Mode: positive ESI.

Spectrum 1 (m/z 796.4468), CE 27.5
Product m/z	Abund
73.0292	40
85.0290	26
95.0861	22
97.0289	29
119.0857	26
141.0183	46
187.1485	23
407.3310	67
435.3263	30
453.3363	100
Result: Ion C41H66NO14+, likely [M+NH4]+ of C41H62O14; structure open. Class: Prenol lipids.
Peak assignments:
  73.0292 C3H5O2+
  85.0290 C4H5O2+
  95.0861 C7H11+
  97.0289 C5H5O2+
  119.0857 C9H11+
  141.0183 C6H5O4+
  187.1485 C14H19+
  407.3310 C29H43O+
  435.3263 C30H43O2+
  453.3363 C30H45O3+
Structure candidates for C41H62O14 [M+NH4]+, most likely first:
  0.19 Periandrin V, CC1(C(=O)O)C=C2C3CCC4C5(C=O)CCC(OC6OC(C(=O)O)C(O)C(O)C6OC6OCC(O)C(O)C6O)C(C)(C)C5CCC4(C)C3(C)CCC2(C)CC1
  0.09 CC1(C)CCC2(C(=O)O)CCC3(C)C(=CCC4C5(C)CCC(OC6OC(C(=O)O)C(O)C(OC7OCC(O)C(O)C7O)C6O)C(C)(C=O)C5CCC43C)C2C1 (in silico)
  0.05 CC1(C)C=C2C3(CC1)CCC1(C)C4(C)CCC5C(C)(C)C(OC6OC(C(=O)O)C(O)C(OC7OCC(O)C(O)C7O)C6O)CCC5(C)C4CC(O)C21OC3=O
  0.67 none of these

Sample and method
Source given for the study: Sesbania cannabina
Instrument: Q Exactive
Study: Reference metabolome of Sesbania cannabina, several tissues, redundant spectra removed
